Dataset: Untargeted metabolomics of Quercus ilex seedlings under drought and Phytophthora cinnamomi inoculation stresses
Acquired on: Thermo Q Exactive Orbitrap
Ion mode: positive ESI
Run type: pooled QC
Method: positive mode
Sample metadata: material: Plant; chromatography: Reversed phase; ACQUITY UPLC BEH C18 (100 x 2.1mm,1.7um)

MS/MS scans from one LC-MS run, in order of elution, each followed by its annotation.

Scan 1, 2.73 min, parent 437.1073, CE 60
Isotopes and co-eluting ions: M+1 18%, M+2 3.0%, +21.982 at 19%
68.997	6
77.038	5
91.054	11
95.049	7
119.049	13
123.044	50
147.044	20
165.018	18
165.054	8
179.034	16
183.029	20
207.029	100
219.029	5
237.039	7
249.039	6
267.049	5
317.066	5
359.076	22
C20H21O11+; most likely C20H20O11 as [M+H]+. No structure assigned. (p = 0.98).
Peak assignments: 68.997 C3HO2+; 77.038 C6H5+; 91.054 C7H7+; 95.049 C6H7O+; 119.049 C8H7O+; 123.044 C7H7O2+; 147.044 C9H7O2+; 165.018 C8H5O4+; 165.054 C9H9O3+; 179.034 C9H7O4+; 183.029 C8H7O5+; 207.029 C10H7O5+; 219.029 C11H7O5+; 237.039 C11H9O6+; 249.039 C12H9O6+; 267.049 C12H11O7+; 359.076 C18H15O8+

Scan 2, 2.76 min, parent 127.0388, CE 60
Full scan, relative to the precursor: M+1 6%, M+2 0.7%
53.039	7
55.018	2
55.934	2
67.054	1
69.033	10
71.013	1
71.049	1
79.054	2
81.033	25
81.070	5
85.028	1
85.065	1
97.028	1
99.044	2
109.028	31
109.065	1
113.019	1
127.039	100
Composition C6H7O3+; not identified further. (p = 1.00).
Peak assignments: 53.039 C4H5+; 55.018 C3H3O+; 69.033 C4H5O+; 81.033 C5H5O+; 97.028 C5H5O2+; 99.044 C5H7O2+; 109.028 C6H5O2+; 127.039 C6H7O3+ (precursor)

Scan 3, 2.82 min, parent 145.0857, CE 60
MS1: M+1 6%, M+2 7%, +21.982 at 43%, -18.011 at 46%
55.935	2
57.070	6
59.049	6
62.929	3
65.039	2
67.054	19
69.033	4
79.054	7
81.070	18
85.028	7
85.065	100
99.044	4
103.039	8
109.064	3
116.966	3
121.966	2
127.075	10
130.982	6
C7H13O3+; most likely C7H12O3 as [M+H]+. No structure assigned. (p = 0.90).
Peak assignments: 57.070 C4H9+; 59.049 C3H7O+; 67.054 C5H7+; 69.033 C4H5O+; 79.054 C6H7+; 81.070 C6H9+; 85.028 C4H5O2+; 85.065 C5H9O+; 103.039 C4H7O3+; 127.075 C7H11O2+

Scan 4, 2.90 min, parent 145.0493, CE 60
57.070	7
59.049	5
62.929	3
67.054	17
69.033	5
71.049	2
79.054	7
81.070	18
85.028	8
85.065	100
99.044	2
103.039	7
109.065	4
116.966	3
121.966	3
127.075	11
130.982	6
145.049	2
Composition C6H9O4+; not identified further. (p = 0.99).
Peak assignments: 57.070 C4H9+; 59.049 C3H7O+; 67.054 C5H7+; 69.033 C4H5O+; 85.028 C4H5O2+; 103.039 C4H7O3+; 145.049 C6H9O4+ (precursor)

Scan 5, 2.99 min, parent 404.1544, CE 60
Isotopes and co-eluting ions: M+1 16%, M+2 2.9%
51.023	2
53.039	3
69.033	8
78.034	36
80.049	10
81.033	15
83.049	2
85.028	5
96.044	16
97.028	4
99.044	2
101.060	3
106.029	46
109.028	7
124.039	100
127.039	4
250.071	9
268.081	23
Composition C17H26NO10+; not identified further. (p = 0.98).
Peak assignments: 69.033 C4H5O+; 78.034 C5H4N+; 80.049 C5H6N+; 81.033 C5H5O+; 85.028 C4H5O2+; 96.044 C5H6NO+; 97.028 C5H5O2+; 106.029 C6H4NO+; 109.028 C6H5O2+; 124.039 C6H6NO2+; 127.039 C6H7O3+; 268.081 C12H14NO6+

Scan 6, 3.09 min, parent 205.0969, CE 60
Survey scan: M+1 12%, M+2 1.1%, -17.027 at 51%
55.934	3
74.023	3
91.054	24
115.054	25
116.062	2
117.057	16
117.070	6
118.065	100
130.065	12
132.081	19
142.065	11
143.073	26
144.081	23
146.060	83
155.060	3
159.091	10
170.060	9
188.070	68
C11H12N2O2, seen as [M+H]+. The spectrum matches Tryptophan, NC(Cc1c[nH]c2ccccc12)C(=O)O (MSI level 2).
Peak assignments: 91.054 C7H7+; 115.054 C9H7+; 117.057 C8H7N+•; 118.065 C8H8N+; 130.065 C9H8N+ indolylmethyl (quinolinium); 132.081 C9H10N+; 142.065 C10H8N+; 143.073 C10H9N+•; 144.081 C10H10N+; 146.060 C9H8NO+; 159.091 C10H11N2+ tryptophan immonium; 170.060 C11H8NO+; 188.070 C11H10NO2+

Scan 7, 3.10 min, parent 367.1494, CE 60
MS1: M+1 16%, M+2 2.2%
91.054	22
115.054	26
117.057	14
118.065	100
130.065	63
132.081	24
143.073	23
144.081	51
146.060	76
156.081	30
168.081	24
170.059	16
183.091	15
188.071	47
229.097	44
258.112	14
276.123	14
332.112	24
Level 3: C17H22N2O7 | [M+H]+ | 1-beta-D-Glucopyranosyl-L-tryptophan or isomer | NC(Cc1cn(C2OC(CO)C(O)C(O)C2O)c2ccccc12)C(=O)O.
Peak assignments: 118.065 C8H8N+; 130.065 C9H8N+; 132.081 C9H10N+; 143.073 C10H9N+•; 144.081 C10H10N+; 146.060 C9H8NO+; 156.081 C11H10N+; 168.081 C12H10N+; 170.059 C11H8NO+; 183.091 C12H11N2+; 188.071 C11H10NO2+; 229.097 C13H13N2O2+; 258.112 C15H16NO3+; 276.123 C15H18NO4+; 332.112 C17H18NO6+

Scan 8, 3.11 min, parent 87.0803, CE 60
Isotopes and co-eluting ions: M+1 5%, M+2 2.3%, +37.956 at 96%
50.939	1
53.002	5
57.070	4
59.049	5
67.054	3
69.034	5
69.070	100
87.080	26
C5H11O+; most likely C5H10O as [M+H]+. No structure assigned. (p = 0.99).
Peak assignments: 57.070 C4H9+; 59.049 C3H7O+; 69.070 C5H9+; 87.080 C5H11O+ (precursor)
Possible structures for C5H10O [M+H]+ (probability): Cyclopentanol, OC1CCCC1 (0.25); 2-Methyltetrahydrofuran, CC1CCCO1 (0.05); Isoprenol, C=C(C)CCO (0.04); Tetrahydropyran, C1CCOCC1 (0.03); none of these (0.63)

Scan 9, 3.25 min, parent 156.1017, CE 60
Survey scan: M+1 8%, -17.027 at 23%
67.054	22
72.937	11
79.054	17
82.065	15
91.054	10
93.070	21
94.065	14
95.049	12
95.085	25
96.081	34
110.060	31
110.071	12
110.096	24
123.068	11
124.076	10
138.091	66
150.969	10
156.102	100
C8H14NO2+; most likely C8H13NO2 as [M+H]+. No structure assigned. (p = 0.97).
Peak assignments: 67.054 C5H7+; 79.054 C6H7+; 82.065 C5H8N+; 91.054 C7H7+; 93.070 C7H9+; 94.065 C6H8N+; 95.049 C6H7O+; 95.085 C7H11+; 96.081 C6H10N+; 110.060 C6H8NO+; 110.096 C7H12N+; 123.068 C7H9NO+•; 124.076 C7H10NO+; 138.091 C8H12NO+; 156.102 C8H14NO2+ (precursor)

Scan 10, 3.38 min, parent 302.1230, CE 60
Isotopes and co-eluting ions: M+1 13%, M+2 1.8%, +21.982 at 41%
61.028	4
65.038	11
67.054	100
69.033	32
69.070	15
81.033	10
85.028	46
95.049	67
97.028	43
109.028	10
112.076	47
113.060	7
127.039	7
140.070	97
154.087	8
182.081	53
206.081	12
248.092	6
Composition C13H20NO7+; not identified further. (p = 1.00).
Peak assignments: 61.028 C2H5O2+; 65.038 C5H5+; 67.054 C5H7+; 69.033 C4H5O+; 69.070 C5H9+; 81.033 C5H5O+; 85.028 C4H5O2+; 95.049 C6H7O+; 97.028 C5H5O2+; 109.028 C6H5O2+; 112.076 C6H10NO+; 113.060 C6H9O2+; 127.039 C6H7O3+; 140.070 C7H10NO2+; 154.087 C8H12NO2+; 182.081 C9H12NO3+; 206.081 C11H12NO3+; 248.092 C13H14NO4+

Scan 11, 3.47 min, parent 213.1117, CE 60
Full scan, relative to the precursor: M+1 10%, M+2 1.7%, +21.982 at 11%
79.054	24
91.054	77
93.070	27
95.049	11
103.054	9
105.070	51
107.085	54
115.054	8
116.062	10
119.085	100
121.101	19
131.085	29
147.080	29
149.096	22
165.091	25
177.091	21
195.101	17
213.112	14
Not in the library, but it fragments like 12-hydroxyjasmonic acid (O=C(O)CC1CCC(=O)C1CC=CCCO) offset by -14.0157 = -CH2. Formula C11H16O4, [M+H]+. The formula is firmer than the structure.
Peak assignments: 79.054 C6H7+; 91.054 C7H7+; 93.070 C7H9+; 95.049 C6H7O+; 103.054 C8H7+; 105.070 C8H9+; 107.085 C8H11+; 115.054 C9H7+; 119.085 C9H11+; 121.101 C9H13+; 131.085 C10H11+; 147.080 C10H11O+; 149.096 C10H13O+; 165.091 C10H13O2+; 177.091 C11H13O2+; 195.101 C11H15O3+; 213.112 C11H17O4+ (precursor)

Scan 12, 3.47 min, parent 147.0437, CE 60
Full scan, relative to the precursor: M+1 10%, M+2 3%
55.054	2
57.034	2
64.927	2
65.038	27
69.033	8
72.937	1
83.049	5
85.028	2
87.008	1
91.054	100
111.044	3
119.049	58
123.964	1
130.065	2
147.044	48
Composition C9H7O2+; not identified further. May be an in-source fragment. (p = 1.00).
Peak assignments: 65.038 C5H5+; 91.054 C7H7+; 119.049 C8H7O+; 147.044 C9H7O2+ (precursor)

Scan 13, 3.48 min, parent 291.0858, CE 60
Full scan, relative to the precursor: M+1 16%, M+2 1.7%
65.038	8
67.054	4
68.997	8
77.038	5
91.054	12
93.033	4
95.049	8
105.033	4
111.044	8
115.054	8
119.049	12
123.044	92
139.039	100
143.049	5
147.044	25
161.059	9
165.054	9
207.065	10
[M+H]+ of epicatechin (C15H14O6); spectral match. Oc1cc(O)c2c(c1)OC(c1ccc(O)c(O)c1)C(O)C2 Could also be 3`,4,4`,5,7-Pentahydroxyflavan (Oc1cc(O)c2c(c1)OC(c1ccc(O)c(O)c1)CC2O).
Peak assignments: 65.038 C5H5+; 67.054 C5H7+; 68.997 C3HO2+; 77.038 C6H5+; 91.054 C7H7+; 93.033 C6H5O+; 95.049 C6H7O+; 105.033 C7H5O+; 111.044 C6H7O2+; 115.054 C9H7+; 119.049 C8H7O+; 123.044 C7H7O2+; 139.039 C7H7O3+; 143.049 C10H7O+; 147.044 C9H7O2+; 161.059 C10H9O2+; 165.054 C9H9O3+

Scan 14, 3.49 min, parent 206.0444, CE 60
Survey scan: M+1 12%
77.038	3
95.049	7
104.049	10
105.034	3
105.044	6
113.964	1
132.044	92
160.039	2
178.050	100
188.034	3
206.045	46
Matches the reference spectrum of xanthurenic acid. Formula C10H7NO4, ion [M+H]+, structure O=C(O)c1cc(=O)c2cccc(O)c2[nH]1. Regioisomers cannot be ruled out by MS2.
Peak assignments: 77.038 C6H5+ phenyl; 104.049 C7H6N+; 105.034 C7H5O+; 132.044 C8H6NO+; 178.050 C9H8NO3+; 206.045 C10H8NO4+ (precursor)

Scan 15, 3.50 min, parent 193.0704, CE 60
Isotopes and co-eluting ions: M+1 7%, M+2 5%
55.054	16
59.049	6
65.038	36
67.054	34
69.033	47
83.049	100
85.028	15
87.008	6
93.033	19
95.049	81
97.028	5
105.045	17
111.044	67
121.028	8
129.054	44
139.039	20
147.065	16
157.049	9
Putatively Quinic acid (C7H12O6, [M+H]+): C1C(O)C(O)C(O)CC1(O)C(=O)O A positional isomer or stereoisomer could give the same spectrum.
Peak assignments: 55.054 C4H7+; 65.038 C5H5+; 67.054 C5H7+; 69.033 C4H5O+; 83.049 C5H7O+; 85.028 C4H5O2+; 87.008 C3H3O3+; 93.033 C6H5O+; 95.049 C6H7O+; 97.028 C5H5O2+; 111.044 C6H7O2+; 121.028 C7H5O2+; 129.054 C6H9O3+; 139.039 C7H7O3+; 147.065 C6H11O4+; 157.049 C7H9O4+

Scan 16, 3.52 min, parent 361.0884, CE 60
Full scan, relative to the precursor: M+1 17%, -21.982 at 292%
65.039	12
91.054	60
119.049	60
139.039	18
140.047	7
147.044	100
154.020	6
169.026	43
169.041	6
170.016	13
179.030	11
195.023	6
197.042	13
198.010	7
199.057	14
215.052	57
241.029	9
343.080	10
Tentative: 1,3,4-trihydroxy-5-[(E)-3-(4-hydroxyphenyl)prop-2-enoyl]oxycyclohexane-1-carboxylic acid (C16H18O8, [M+Na]+), O=C(C=Cc1ccc(O)cc1)OC1CC(O)(C(=O)O)CC(O)C1O, or a close isomer.
Peak assignments: 91.054 C7H7+; 119.049 C8H7O+; 147.044 C9H7O2+; 169.026 C9H6NaO2+; 197.042 C7H10NaO5+; 199.057 C7H12NaO5+; 215.052 C7H12NaO6+

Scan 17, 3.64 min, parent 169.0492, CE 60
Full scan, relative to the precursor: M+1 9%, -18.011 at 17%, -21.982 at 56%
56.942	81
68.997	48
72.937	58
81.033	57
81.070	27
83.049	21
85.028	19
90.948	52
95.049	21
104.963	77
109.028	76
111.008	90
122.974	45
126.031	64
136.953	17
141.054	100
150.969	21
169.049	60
C8H9O4+; most likely C8H8O4 as [M+H]+. No structure assigned. (p = 0.97).
Peak assignments: 68.997 C3HO2+; 81.033 C5H5O+; 81.070 C6H9+; 83.049 C5H7O+; 85.028 C4H5O2+; 95.049 C6H7O+; 109.028 C6H5O2+; 111.008 C5H3O3+; 126.031 C6H6O3+•; 141.054 C7H9O3+; 169.049 C8H9O4+ (precursor)
Possible structures for C8H8O4 [M+H]+ (probability): 2,5-Dimethoxy-1,4-benzoquinone, COC1=CC(=O)C(OC)=CC1=O (0.05); 2,6-Dimethoxyquinone, COC1=CC(=O)C=C(OC)C1=O (0.05); 4,5-dimethoxycyclohexa-3,5-diene-1,2-dione, COC1=CC(=O)C(=O)C=C1OC (0.05); 3,5-dimethoxycyclohexa-3,5-diene-1,2-dione, COC1=CC(=O)C(=O)C(OC)=C1 (0.03); none of these (0.82)

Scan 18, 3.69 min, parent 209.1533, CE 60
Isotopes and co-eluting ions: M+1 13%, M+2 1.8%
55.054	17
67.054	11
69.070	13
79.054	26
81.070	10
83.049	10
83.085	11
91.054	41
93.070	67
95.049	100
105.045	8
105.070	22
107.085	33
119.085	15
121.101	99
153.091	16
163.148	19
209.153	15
Composition C13H21O2+; not identified further. (p = 1.00).
Peak assignments: 55.054 C4H7+; 67.054 C5H7+; 69.070 C5H9+; 79.054 C6H7+; 81.070 C6H9+; 83.049 C5H7O+; 83.085 C6H11+; 91.054 C7H7+; 93.070 C7H9+; 95.049 C6H7O+; 105.070 C8H9+; 107.085 C8H11+; 119.085 C9H11+; 121.101 C9H13+; 153.091 C9H13O2+; 163.148 C12H19+; 209.153 C13H21O2+ (precursor)

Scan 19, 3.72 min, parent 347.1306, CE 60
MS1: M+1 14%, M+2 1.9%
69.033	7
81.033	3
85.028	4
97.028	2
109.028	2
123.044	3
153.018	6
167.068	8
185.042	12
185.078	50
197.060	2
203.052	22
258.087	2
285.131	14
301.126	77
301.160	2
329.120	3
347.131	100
C13H24NaO9+; most likely C13H24O9 as [M+Na]+. No structure assigned. (p = 0.95).
Peak assignments: 69.033 C4H5O+; 81.033 C5H5O+; 85.028 C4H5O2+; 123.044 C7H7O2+; 153.018 C7H5O4+; 167.068 C7H12NaO3+; 185.042 C6H10NaO5+; 185.078 C7H14NaO4+; 203.052 C6H12NaO6+; 285.131 C12H22NaO6+; 301.126 C12H22NaO7+; 347.131 C13H24NaO9+ (precursor)
Possible structures for C13H24O9 [M+Na]+ (probability): O=C(O)C(O)CCCCCOC1OC(CO)C(O)C(O)C1O (in silico) (0.11); none of these (0.89)

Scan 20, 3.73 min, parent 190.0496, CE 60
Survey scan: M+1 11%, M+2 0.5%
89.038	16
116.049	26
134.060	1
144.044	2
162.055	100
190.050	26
Kynurenic acid, C10H7NO3, [M+H]+, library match (level 2). SMILES O=C(O)c1cc(O)c2ccccc2n1 A positional isomer or stereoisomer could give the same spectrum.
Peak assignments: 89.038 C7H5+; 116.049 C8H6N+; 134.060 C8H8NO+; 144.044 C9H6NO+; 162.055 C9H8NO2+; 190.050 C10H8NO3+ (precursor)
